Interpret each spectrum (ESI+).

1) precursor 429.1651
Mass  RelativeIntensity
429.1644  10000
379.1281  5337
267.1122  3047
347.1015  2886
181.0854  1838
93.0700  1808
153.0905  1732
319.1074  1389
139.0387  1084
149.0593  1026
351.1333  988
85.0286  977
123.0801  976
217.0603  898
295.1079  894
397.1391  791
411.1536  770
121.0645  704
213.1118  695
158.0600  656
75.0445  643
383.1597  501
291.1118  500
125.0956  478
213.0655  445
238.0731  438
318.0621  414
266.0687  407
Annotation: The ion is C22H25N2O7+. It comes off at 134 s.

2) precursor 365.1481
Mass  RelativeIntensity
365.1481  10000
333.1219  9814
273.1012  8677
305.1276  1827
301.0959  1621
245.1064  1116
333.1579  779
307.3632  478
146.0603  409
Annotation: Fragment formulas: 333.1219 C20H17N2O3+, 305.1276 C19H17N2O2+, 301.0959 C19H13N2O2+, 273.1012 C18H13N2O+. The ion is C21H21N2O4+. It comes off at 123 s.

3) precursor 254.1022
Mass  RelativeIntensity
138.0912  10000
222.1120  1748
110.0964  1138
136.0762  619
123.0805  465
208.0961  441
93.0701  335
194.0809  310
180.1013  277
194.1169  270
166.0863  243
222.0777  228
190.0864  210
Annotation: C12H16NO5+; most likely C12H15NO5 as [M+H]+. No structure assigned. It comes off at 129 s.

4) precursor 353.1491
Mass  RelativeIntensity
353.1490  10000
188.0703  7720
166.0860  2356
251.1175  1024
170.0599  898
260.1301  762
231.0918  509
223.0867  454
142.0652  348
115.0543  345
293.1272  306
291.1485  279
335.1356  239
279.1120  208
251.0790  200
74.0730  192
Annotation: Main product ions: 251.1175 C16H15N2O+, 188.0703 C11H10NO2+, 170.0599 C11H8NO+, 166.0860 C9H12NO2+. The ion is C20H21N2O4+. It comes off at 108 s.

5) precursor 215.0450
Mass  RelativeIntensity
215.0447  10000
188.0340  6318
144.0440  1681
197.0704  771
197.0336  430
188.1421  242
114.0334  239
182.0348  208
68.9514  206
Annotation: Peaks explained: 188.0340 C10H6NO3+, 144.0440 C9H6NO+. C11H7N2O3+; most likely C11H6N2O3 as [M+H]+. No structure assigned. It comes off at 100 s.
Candidates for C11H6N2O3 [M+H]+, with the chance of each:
- 1H-Pyrido[3,4-b]indole-1,3 4(2H,9H)-trione, O=C1N=C(O)c2[nH]c3ccccc3c2C1=O (0.17)
- something else (0.83)

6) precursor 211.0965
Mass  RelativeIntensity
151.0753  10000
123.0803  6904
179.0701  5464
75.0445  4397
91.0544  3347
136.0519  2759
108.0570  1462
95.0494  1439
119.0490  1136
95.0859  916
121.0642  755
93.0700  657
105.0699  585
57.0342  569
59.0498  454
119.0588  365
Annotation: Fragment formulas: 179.0701 C10H11O3+, 151.0753 C9H11O2+, 123.0803 C8H11O+. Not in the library, but it fragments like 2,6-Dimethoxy-4-methylphenol (COc1cc(C)cc(OC)c1O) offset by +42.0106 = +C2H2O. Likely C11H14O4, observed as [M+H]+. The link is tentative. It comes off at 97 s.

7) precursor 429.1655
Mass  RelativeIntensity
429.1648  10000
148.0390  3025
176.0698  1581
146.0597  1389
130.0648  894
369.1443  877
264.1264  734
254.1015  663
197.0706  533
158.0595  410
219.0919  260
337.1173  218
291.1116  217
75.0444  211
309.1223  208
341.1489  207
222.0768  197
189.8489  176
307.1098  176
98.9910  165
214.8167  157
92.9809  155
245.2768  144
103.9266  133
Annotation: Fragments: 369.1443 C20H21N2O5+, 254.1015 C12H16NO5+, 176.0698 C10H10NO2+, 148.0390 C8H6NO2+, 146.0597 C9H8NO+, 130.0648 C9H8N+. The ion is C22H25N2O7+. It comes off at 90 s.

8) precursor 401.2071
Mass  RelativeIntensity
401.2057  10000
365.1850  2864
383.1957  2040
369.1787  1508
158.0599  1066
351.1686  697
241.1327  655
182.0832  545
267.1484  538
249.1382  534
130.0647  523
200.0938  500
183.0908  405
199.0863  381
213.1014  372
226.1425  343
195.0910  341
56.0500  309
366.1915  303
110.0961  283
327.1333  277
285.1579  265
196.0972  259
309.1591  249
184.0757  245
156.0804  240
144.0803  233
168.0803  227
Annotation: Fragment formulas: 383.1957 C22H27N2O4+, 365.1850 C22H25N2O3+, 351.1686 C21H23N2O3+, 267.1484 C17H19N2O+, 241.1327 C15H17N2O+, 158.0599 C10H8NO+. C22H29N2O5+; most likely C22H28N2O5 as [M+H]+. No structure assigned. It comes off at 133 s.

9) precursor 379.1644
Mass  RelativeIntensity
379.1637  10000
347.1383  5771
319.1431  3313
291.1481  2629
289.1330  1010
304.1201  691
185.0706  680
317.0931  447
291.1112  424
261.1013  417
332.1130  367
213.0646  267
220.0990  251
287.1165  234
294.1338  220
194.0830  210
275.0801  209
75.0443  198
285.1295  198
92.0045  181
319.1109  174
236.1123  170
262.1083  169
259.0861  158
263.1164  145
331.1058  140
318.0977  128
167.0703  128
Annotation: Fragment formulas: 347.1383 C21H19N2O3+, 319.1431 C20H19N2O2+. C22H23N2O4+; most likely C22H22N2O4 as [M+H]+. No structure assigned. It comes off at 134 s.

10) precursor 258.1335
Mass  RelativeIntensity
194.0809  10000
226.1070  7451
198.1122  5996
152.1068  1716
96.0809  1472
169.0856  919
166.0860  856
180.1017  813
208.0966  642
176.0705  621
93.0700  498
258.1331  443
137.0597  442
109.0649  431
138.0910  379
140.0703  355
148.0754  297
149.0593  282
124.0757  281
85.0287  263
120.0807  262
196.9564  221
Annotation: Fragment formulas: 226.1070 C11H16NO4+, 198.1122 C10H16NO3+, 194.0809 C10H12NO3+, 169.0856 C9H13O3+, 152.1068 C9H14NO+, 96.0809 C6H10N+. C12H20NO5+; most likely C12H19NO5 as [M+H]+. No structure assigned. It comes off at 104 s.

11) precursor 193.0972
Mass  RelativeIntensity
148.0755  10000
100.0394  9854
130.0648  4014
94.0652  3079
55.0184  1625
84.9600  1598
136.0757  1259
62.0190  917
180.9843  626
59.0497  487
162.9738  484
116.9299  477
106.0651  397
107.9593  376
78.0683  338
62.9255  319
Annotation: The ion is C10H13N2O2+. It comes off at 80 s.
Candidates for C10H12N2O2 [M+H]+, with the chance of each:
- N-[3-(2-aminophenyl)-3-oxopropyl]formamide, Nc1ccccc1C(=O)CCNC=O (0.27)
- N'-phenylbutanediamide, NC(=O)CCC(=O)Nc1ccccc1 (0.07)
- something else (0.66)

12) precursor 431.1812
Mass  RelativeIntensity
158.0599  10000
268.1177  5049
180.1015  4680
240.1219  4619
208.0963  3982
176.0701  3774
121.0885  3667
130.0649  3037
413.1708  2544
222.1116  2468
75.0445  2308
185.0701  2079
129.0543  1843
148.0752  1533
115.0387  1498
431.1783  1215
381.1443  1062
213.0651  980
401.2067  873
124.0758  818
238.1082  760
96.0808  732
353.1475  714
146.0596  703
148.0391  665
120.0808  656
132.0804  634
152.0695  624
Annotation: C22H27N2O7+; most likely C22H26N2O7 as [M+H]+. No structure assigned. It comes off at 113 s.

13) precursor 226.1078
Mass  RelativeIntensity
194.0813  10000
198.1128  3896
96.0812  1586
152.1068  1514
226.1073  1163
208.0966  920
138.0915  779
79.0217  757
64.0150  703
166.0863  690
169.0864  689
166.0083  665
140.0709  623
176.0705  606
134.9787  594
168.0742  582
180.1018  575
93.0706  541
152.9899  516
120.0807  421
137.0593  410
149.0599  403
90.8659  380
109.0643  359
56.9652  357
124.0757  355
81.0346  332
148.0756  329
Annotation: The ion is C11H16NO4+. Co-elutes with scan 10, which gives this ion as a fragment: possibly formed in the source. It comes off at 105 s.

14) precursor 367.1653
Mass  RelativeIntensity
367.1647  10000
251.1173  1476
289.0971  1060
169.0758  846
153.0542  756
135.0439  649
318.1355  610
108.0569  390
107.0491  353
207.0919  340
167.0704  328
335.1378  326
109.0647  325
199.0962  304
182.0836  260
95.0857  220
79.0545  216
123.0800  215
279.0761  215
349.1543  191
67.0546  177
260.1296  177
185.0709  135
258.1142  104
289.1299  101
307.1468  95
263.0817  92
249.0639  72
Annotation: Fragment formulas: 289.0971 C18H13N2O2+, 251.1173 C16H15N2O+, 169.0758 C11H9N2+, 153.0542 C8H9O3+, 135.0439 C8H7O2+, 107.0491 C7H7O+. C21H23N2O4+; most likely C21H22N2O4 as [M+H]+. No structure assigned. It comes off at 127 s.
Candidates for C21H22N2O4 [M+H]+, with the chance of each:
- COC(=O)C1=COC(C)C(CO)C1Cc1nccc2c1[nH]c1ccccc12 (0.39)
- COC(=O)C1=COC(C)C(C)C1C(O)c1nccc2c1[nH]c1ccccc12 (in silico) (0.04)
- CCC1C[n+]2ccc3c([nH]c4ccccc43)c2C(O)C1C(=COC)C(=O)[O-] (in silico) (0.03)
- COC(=O)C1=COC(C)C2C[N+]3([O-])C=Cc4c([nH]c5ccccc45)C3CC12 (in silico) (0.03)
- something else (0.51)

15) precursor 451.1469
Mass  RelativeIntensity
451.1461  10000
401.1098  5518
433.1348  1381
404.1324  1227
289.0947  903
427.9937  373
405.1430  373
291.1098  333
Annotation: The ion is C22H24N2NaO7+. This ion alone may not settle the call. It comes off at 134 s.

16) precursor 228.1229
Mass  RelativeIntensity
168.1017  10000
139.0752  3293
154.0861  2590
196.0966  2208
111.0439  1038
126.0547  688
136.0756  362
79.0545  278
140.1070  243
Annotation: Fragment formulas: 196.0966 C10H14NO3+, 168.1017 C9H14NO2+, 154.0861 C8H12NO2+, 139.0752 C8H11O2+, 126.0547 C6H8NO2+, 111.0439 C6H7O2+. The ion is C11H18NO4+. It comes off at 118 s.

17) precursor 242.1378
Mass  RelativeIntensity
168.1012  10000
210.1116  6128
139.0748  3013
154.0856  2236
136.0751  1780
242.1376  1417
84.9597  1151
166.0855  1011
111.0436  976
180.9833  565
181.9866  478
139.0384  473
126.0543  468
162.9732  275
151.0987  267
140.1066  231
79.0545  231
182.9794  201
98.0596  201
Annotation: The ion is C12H20NO4+. It comes off at 122 s.

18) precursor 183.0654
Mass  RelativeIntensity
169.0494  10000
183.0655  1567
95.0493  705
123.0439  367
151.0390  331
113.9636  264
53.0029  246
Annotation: Peaks explained: 169.0494 C8H9O4+, 95.0493 C6H7O+. C9H11O4+; most likely C9H10O4 as [M+H]+. No structure assigned. It comes off at 80 s.
Candidates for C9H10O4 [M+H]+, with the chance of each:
- methyl 2-ethyl-4-oxopyran-3-carboxylate, CCc1occc(=O)c1C(=O)OC (0.04)
- methyl 2,3-dihydroxy-4-methylbenzoate, COC(=O)c1ccc(C)c(O)c1O (0.03)
- COC(=O)c1c(C)cc(C)oc1=O (in silico) (0.03)
- something else (0.90)

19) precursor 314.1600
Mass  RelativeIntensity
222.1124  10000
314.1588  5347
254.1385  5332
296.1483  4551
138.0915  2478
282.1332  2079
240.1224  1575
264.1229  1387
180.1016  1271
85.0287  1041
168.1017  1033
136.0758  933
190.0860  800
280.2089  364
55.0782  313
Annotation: The ion is C15H24NO6+. It comes off at 132 s.
Candidates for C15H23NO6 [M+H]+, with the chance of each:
- dimethyl (2S,7R)-2-acetamido-7-(2-oxopropyl)oct-4-enedioate, COC(=O)C(CC=CCC(NC(C)=O)C(=O)OC)CC(C)=O (0.19)
- something else (0.81)

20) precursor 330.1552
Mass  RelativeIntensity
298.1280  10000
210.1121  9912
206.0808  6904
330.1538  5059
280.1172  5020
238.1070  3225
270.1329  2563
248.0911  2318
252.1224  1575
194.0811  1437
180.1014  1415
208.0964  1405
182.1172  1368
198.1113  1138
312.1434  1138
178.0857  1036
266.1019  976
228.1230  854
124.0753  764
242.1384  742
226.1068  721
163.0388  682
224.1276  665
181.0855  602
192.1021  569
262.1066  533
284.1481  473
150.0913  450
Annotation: C15H24NO7+; most likely C15H23NO7 as [M+H]+. No structure assigned. It comes off at 114 s.

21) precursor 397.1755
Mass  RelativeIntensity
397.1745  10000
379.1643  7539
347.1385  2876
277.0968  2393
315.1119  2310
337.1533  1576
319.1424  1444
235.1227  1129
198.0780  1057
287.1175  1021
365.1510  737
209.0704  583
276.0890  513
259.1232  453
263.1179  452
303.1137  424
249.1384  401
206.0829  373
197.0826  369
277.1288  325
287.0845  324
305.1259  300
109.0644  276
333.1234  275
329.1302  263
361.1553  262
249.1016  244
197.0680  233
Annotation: Peaks explained: 379.1643 C22H23N2O4+, 347.1385 C21H19N2O3+, 337.1533 C20H21N2O3+, 319.1424 C20H19N2O2+, 315.1119 C20H15N2O2+, 277.0968 C17H13N2O2+. C22H25N2O5+; most likely C22H24N2O5 as [M+H]+. No structure assigned. It comes off at 133 s.

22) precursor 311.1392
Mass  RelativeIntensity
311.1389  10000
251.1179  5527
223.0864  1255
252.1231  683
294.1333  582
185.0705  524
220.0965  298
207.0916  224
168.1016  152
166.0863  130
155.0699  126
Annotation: Fragment formulas: 251.1179 C16H15N2O+, 223.0864 C14H11N2O+, 220.0965 C12H14NO3+, 207.0916 C14H11N2+, 185.0705 C11H9N2O+. The ion is C18H19N2O3+. It comes off at 96 s.
Candidates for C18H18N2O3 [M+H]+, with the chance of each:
- Orantinib, Cc1[nH]c(C=C2C(O)=Nc3ccccc32)c(C)c1CCC(=O)O (0.50)
- something else (0.50)

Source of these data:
MS platform: LTQ Orbitrap
Run type: standard
Material: pure plant-isolated natural compound
Method: positive mode, LTQ Orbitrap
Data set: MSMS-Chooser-[PF017811-01]
Accession: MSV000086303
